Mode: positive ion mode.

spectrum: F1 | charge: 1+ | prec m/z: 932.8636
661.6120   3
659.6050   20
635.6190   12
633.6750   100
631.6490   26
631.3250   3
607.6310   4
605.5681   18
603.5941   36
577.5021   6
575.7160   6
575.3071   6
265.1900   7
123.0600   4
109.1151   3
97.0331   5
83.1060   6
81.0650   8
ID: Ion formula C59H114NO6+; adduct and structure open. Confidence 0.90. tR 46.0 min.

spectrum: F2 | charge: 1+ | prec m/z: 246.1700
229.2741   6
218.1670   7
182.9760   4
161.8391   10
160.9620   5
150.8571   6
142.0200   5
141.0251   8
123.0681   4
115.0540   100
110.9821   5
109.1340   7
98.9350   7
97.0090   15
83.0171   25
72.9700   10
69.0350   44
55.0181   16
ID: Ion formula C12H24NO4+; adduct and structure open. Confidence 0.92. tR 54.4 min.
Peaks: 55.0181 C3H3O+; 115.0540 C9H7+

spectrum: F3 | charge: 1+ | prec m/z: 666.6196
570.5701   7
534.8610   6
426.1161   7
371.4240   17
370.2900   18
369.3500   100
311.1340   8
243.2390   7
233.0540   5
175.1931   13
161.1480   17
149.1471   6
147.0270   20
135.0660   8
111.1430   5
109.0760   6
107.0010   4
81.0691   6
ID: Fragments are those of a cholesteryl ester. Mass fits CE 18:2, C45H76O2, as [M+NH4]+. The chain is known only by its carbons and double bonds. tR 53.6 min.
Peaks: 81.0691 C6H9+; 369.3500 C27H45+

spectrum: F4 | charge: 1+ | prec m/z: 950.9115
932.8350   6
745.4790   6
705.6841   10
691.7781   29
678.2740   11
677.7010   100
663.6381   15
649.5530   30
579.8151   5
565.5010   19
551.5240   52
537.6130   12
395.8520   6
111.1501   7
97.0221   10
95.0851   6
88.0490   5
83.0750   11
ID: Ion formula C60H120NO6+; adduct and structure open. Likely class: Glycerolipids. Confidence 0.92. tR 48.2 min.
Peaks: 95.0851 C7H11+

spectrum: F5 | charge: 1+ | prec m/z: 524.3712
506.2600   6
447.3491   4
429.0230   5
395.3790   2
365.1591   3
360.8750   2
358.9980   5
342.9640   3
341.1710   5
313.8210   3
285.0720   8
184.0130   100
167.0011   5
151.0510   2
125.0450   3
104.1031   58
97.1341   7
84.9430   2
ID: Ion formula C26H55NO7P+; adduct and structure open. Likely class: Glycerophospholipids. Confidence 0.97. tR 47.1 min.
Peaks: 341.1710 C14H30O7P+

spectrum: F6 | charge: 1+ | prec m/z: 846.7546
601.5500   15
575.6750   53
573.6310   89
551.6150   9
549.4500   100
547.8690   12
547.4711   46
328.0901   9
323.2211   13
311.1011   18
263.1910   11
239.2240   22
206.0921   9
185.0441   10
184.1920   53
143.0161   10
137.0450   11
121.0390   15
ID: Ion formula C53H100NO6+; adduct and structure open. Likely class: Glycerolipids. Confidence 0.93. tR 53.9 min.
Peaks: 137.0450 C4H9O5+; 185.0441 C8H9O5+; 323.2211 C19H31O4+; 547.4711 C35H63O4+; 549.4500 C34H61O5+; 573.6310 C41H81+

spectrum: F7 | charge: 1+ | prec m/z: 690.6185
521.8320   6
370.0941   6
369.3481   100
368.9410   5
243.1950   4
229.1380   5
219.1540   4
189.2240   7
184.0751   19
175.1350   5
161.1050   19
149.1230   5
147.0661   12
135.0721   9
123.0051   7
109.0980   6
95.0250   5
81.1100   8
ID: [M+NH4]+ of CE 20:4, C47H76O2 (rule-based lipid annotation). tR 46.6 min.

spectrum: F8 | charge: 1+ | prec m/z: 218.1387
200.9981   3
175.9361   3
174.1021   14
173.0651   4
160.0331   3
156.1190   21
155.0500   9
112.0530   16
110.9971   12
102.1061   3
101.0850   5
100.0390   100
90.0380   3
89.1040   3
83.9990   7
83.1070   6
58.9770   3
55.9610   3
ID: Ion formula C10H20NO4+; adduct and structure open. Confidence 0.99. tR 53.0 min.
Peaks: 100.0390 C4H6NO2+

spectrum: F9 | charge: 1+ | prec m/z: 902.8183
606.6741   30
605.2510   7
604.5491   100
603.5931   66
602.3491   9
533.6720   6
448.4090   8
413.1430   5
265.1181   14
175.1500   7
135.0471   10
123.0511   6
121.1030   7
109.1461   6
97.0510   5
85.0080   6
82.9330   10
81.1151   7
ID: Ion formula C57H108NO6+; adduct and structure open. Likely class: Glycerolipids. Confidence 0.97. tR 52.0 min.
Peaks: 604.5491 C35H74NO6+

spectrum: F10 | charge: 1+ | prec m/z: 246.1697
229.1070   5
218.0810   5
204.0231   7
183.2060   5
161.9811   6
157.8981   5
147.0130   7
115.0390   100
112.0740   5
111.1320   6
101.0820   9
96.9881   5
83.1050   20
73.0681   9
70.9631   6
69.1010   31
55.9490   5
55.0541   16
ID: Ion formula C12H24NO4+; adduct and structure open. Confidence 0.95. tR 51.3 min.
Peaks: 55.0541 C4H7+; 115.0390 C5H7O3+

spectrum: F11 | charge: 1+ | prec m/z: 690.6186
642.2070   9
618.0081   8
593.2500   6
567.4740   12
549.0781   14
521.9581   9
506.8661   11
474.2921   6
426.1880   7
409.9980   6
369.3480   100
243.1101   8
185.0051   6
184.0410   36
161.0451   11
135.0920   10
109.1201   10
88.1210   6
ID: Fragments are those of a cholesteryl ester. Mass fits CE 20:4, C47H76O2, as [M+NH4]+. The chain is known only by its carbons and double bonds. tR 54.4 min.

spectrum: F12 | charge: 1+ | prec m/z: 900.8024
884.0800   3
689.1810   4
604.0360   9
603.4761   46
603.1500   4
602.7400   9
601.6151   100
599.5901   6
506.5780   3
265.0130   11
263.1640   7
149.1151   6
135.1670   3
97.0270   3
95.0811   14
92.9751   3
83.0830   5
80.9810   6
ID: Ion formula C57H106NO6+; adduct and structure open. Likely class: Glycerolipids. Confidence 0.95. tR 53.0 min.
Peaks: 80.9810 HO5+; 263.1640 C16H23O3+

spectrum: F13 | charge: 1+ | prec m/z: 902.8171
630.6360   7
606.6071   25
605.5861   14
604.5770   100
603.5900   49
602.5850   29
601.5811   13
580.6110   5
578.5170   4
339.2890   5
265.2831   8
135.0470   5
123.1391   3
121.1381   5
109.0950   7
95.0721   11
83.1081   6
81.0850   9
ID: Ion formula C57H108NO6+; adduct and structure open. Likely class: Glycerolipids. Confidence 0.97. tR 43.9 min.
Peaks: 339.2890 C21H39O3+; 602.5850 C40H76NO2+; 605.5861 C40H77O3+; 606.6071 C44H78+•

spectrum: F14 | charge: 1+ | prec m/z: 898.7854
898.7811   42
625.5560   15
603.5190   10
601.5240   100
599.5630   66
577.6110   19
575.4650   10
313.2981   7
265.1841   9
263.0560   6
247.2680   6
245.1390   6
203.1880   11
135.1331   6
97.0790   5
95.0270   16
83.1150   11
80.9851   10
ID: Ion formula C57H104NO6+; adduct and structure open. Likely class: Glycerolipids. Confidence 0.95. tR 43.4 min.
Peaks: 575.4650 C36H63O5+; 599.5630 C40H73NO2+•; 625.5560 C42H73O3+; 898.7811 C57H104NO6+ (precursor)

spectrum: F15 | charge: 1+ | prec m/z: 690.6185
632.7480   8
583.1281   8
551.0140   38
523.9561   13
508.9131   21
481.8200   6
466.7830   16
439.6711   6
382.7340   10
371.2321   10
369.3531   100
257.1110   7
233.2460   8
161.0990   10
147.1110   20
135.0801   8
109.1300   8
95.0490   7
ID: Fragments are those of a cholesteryl ester. Mass fits CE 20:4, C47H76O2, as [M+NH4]+. tR 43.1 min.
Peaks: 95.0490 C6H7O+; 135.0801 C9H11O+

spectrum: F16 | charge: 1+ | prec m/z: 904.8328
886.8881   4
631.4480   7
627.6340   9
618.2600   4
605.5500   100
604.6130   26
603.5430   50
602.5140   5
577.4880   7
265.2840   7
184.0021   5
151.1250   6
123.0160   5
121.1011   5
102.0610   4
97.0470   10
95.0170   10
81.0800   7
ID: Ion formula C57H110NO6+; adduct and structure open. Likely class: Glycerolipids. Confidence 0.99. tR 48.1 min.
Peaks: 121.1011 C9H13+; 605.5500 C39H73O4+

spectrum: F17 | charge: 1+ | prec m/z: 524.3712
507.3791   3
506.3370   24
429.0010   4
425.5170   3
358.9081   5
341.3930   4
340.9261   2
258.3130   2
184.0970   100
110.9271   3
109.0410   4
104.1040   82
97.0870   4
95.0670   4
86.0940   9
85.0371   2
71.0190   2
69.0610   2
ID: Ion formula C26H55NO7P+; adduct and structure open. Confidence 0.98. tR 55.7 min.
Peaks: 184.0970 C9H14NO3+

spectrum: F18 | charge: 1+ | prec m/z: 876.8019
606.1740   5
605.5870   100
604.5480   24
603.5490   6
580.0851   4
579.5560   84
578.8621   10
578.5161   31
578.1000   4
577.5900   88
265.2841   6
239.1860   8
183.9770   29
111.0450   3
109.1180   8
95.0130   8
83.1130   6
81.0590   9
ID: Ion formula C55H106NO6+; adduct and structure open. Confidence 0.91. tR 46.3 min.
Peaks: 95.0130 C5H3O2+; 577.5900 C39H77O2+; 604.5480 C35H74NO6+; 605.5870 C40H77O3+

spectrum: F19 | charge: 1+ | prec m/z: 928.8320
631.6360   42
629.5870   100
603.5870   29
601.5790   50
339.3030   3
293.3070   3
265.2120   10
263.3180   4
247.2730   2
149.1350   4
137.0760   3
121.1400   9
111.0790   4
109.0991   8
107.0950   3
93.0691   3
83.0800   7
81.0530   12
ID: Ion formula C59H110NO6+; adduct and structure open. Confidence 0.98. tR 43.5 min.
Peaks: 601.5790 C40H75NO2+•; 629.5870 C42H77O3+; 631.6360 C43H83O2+

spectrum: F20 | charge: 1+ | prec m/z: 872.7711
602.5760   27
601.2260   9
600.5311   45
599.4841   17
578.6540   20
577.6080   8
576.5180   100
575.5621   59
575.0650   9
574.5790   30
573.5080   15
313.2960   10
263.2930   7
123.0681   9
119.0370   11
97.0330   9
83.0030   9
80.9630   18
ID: Ion formula C55H102NO6+; adduct and structure open. Likely class: Glycerolipids. Confidence 0.92. tR 45.6 min.
Peaks: 573.5080 C34H69O6+; 576.5180 C33H70NO6+

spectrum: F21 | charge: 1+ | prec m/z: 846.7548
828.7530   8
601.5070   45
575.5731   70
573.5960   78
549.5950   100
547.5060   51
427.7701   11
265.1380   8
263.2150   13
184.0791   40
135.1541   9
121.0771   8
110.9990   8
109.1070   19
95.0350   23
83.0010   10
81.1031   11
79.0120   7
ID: Ion formula C53H100NO6+; adduct and structure open. Confidence 0.97. tR 46.1 min.
Peaks: 547.5060 C36H67O3+; 549.5950 C38H77O+; 573.5960 C40H77O+; 575.5731 C39H75O2+; 601.5070 C38H67NO4+•

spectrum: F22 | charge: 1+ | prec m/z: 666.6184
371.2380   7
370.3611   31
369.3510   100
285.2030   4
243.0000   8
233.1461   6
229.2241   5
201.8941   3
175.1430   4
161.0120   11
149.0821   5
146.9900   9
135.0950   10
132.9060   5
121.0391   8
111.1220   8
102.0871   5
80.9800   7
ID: Lipid: CE 18:2 (C45H76O2, [M+NH4]+). Double-bond position and branching are not determined. tR 50.1 min.
Peaks: 369.3510 C27H45+

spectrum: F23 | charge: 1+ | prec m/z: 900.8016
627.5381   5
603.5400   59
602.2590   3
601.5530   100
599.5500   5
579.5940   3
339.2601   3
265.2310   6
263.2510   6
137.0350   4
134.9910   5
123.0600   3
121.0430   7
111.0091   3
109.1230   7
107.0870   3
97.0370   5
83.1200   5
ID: Ion formula C57H106NO6+; adduct and structure open. Likely class: Glycerolipids. Confidence 0.98. tR 45.0 min.
Peaks: 601.5530 C40H73O3+

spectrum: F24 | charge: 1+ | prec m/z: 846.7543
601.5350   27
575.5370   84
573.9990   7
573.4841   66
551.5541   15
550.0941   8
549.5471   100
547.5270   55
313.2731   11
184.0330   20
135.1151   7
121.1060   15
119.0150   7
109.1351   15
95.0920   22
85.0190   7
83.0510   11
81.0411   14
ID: Ion formula C53H100NO6+; adduct and structure open. Likely class: Glycerolipids. Confidence 0.98. tR 42.6 min.
Peaks: 313.2731 C19H37O3+; 573.4841 C37H65O4+; 575.5370 C38H71O3+

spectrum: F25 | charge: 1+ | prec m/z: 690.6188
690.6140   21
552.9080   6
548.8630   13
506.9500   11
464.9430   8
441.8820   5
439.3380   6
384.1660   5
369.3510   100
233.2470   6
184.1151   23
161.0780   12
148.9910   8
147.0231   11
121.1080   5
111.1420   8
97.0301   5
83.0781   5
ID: Fragments are those of a cholesteryl ester. Mass fits CE 20:4, C47H76O2, as [M+NH4]+. tR 55.8 min.
Peaks: 369.3510 C27H45+; 690.6140 C47H80NO2+ (precursor)

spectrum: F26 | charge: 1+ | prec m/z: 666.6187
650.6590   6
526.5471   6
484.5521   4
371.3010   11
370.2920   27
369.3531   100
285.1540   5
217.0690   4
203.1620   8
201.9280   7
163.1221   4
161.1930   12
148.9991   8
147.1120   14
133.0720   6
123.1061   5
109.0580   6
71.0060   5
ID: Fragments are those of a cholesteryl ester. Mass fits CE 18:2, C45H76O2, as [M+NH4]+. Double-bond position and branching are not determined. tR 49.0 min.

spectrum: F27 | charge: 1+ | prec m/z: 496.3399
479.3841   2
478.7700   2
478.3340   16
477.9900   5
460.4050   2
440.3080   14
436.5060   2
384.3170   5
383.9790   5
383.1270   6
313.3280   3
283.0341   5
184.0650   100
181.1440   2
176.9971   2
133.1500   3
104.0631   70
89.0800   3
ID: Ion formula C24H51NO7P+; adduct and structure open. Confidence 0.92. tR 48.5 min.

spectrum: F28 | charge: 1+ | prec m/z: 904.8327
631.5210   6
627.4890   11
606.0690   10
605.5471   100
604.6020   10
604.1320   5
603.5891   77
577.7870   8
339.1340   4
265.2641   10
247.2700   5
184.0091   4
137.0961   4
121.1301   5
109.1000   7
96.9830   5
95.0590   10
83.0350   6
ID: Ion C57H110NO6+, likely [M+NH4]+ of C57H106O6; structure open. Likely class: Glycerolipids. Confidence 0.99. tR 48.5 min.
Peaks: 109.1000 C8H13+; 137.0961 C9H13O+; 604.6020 C40H78NO2+; 605.5471 C39H73O4+

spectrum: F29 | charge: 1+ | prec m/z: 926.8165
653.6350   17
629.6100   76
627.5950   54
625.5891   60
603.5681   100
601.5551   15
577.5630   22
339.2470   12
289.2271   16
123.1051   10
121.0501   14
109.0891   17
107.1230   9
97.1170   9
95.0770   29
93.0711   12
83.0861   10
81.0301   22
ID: Ion formula C59H108NO6+; adduct and structure open. Likely class: Glycerolipids. Confidence 0.98. tR 42.6 min.
Peaks: 83.0861 C6H11+; 121.0501 C4H9O4+; 601.5551 C40H73O3+; 603.5681 C40H75O3+; 625.5891 C43H77O2+; 627.5950 C42H77NO2+•; 629.6100 C42H79NO2+•

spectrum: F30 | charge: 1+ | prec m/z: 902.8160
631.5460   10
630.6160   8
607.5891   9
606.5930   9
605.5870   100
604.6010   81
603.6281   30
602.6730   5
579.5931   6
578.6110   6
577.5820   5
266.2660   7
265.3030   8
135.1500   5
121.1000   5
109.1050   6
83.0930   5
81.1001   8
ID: Ion formula C57H108NO6+; adduct and structure open. Confidence 0.92. tR 43.5 min.
Peaks: 121.1000 C9H13+; 604.6010 C40H78NO2+; 605.5870 C40H77O3+; 630.6160 C42H80NO2+

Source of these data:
Organism: Homo sapiens
Mass spectrometer: Orbitrap Eclipse
Study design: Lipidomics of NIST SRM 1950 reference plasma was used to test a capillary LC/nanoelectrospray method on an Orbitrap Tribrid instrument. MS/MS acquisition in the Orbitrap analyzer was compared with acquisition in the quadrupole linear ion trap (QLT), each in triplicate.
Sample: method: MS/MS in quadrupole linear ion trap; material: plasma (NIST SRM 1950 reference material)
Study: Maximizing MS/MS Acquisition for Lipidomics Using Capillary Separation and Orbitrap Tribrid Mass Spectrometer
